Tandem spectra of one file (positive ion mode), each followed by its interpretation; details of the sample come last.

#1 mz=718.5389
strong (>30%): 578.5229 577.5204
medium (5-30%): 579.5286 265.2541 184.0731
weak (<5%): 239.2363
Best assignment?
The ion is C39H77NO8P+. Retention time: 13.1 min.
Assigned peaks: 184.0731 C5H15NO4P+; 239.2363 C16H31O+; 265.2541 C18H33O+; 577.5204 C37H69O4+

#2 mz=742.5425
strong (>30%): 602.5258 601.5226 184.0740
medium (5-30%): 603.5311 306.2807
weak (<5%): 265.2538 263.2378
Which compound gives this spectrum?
The ion is C41H77NO8P+. Class: Glycerophospholipids. Retention time: 10.0 min.
Assigned peaks: 263.2378 C18H31O+; 265.2538 C18H33O+; 306.2807 C20H36NO+; 601.5226 C39H69O4+

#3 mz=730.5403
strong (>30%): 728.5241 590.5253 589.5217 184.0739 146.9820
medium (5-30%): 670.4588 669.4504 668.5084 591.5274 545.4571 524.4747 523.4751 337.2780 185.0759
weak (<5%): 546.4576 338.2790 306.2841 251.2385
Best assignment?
The ion is C40H77NO8P+. Retention time: 10.3 min.
Assigned peaks: 251.2385 C17H31O+; 338.2790 C17H41NO3P+; 523.4751 C33H63O4+; 545.4571 C35H61O4+; 589.5217 C38H69O4+

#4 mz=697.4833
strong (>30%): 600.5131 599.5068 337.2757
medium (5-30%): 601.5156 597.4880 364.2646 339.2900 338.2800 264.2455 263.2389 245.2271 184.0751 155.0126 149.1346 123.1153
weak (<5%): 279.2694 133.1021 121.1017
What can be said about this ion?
Likely formula C39H69O8P ([M+H]+, ion C39H70O8P+). Retention time: 10.3 min.
Assigned peaks: 121.1017 C9H13+; 123.1153 C9H15+; 133.1021 C10H13+; 245.2271 C18H29+; 263.2389 C18H31O+; 279.2694 C19H35O+; 337.2757 C21H37O3+; 339.2900 C21H39O3+; 597.4880 C39H65O4+; 599.5068 C39H67O4+

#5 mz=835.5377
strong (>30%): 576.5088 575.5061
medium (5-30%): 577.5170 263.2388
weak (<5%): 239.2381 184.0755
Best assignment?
Likely formula C43H79O13P ([M+H]+, ion C43H80O13P+). Class: Glycerophospholipids. Retention time: 10.5 min.
Assigned peaks: 239.2381 C16H31O+; 263.2388 C18H31O+; 575.5061 C37H67O4+

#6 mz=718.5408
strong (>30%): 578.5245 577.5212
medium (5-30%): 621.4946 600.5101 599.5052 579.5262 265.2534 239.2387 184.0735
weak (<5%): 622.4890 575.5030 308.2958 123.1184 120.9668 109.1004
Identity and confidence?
The ion is C39H77NO8P+. Retention time: 11.2 min.
Assigned peaks: 109.1004 C8H13+; 120.9668 C2H2O4P+; 123.1184 C9H15+; 239.2387 C16H31O+; 265.2534 C18H33O+; 308.2958 C20H38NO+; 575.5030 C37H67O4+; 577.5212 C37H69O4+; 600.5101 C35H71NO4P+; 622.4890 C37H69NO4P+

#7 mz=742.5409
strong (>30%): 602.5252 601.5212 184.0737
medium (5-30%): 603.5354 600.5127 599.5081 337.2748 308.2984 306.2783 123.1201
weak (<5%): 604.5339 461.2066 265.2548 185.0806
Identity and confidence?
The ion is C41H77NO8P+. Retention time: 10.5 min.
Assigned peaks: 185.0806 C9H13O4+; 265.2548 C18H33O+; 306.2783 C20H36NO+; 308.2984 C20H38NO+; 337.2748 C21H37O3+; 599.5081 C39H67O4+; 601.5212 C39H69O4+; 603.5354 C39H71O4+

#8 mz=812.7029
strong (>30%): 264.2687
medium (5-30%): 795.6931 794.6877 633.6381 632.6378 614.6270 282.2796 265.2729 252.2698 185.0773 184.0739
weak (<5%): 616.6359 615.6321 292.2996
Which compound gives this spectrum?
Likely formula C48H93NO8 ([M+H]+, ion C48H94NO8+). Retention time: 10.5 min.
Assigned peaks: 184.0739 C12H10NO+; 252.2698 C17H34N+; 264.2687 C18H34N+; 282.2796 C18H36NO+; 292.2996 C20H38N+; 614.6270 C42H80NO+; 616.6359 C42H82NO+; 632.6378 C42H82NO2+; 633.6381 C46H81+; 794.6877 C48H92NO7+

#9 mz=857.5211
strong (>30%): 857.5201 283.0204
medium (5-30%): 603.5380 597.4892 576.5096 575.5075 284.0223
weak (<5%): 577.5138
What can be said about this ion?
Likely formula C43H79O13P ([M+Na]+, ion C43H79NaO13P+). Retention time: 10.0 min.

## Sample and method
Source given for the study: food metagenome
Mass spectrometer: maXis
Preparation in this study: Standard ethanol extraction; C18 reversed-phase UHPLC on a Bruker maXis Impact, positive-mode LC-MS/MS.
Extract: ethanol
Method: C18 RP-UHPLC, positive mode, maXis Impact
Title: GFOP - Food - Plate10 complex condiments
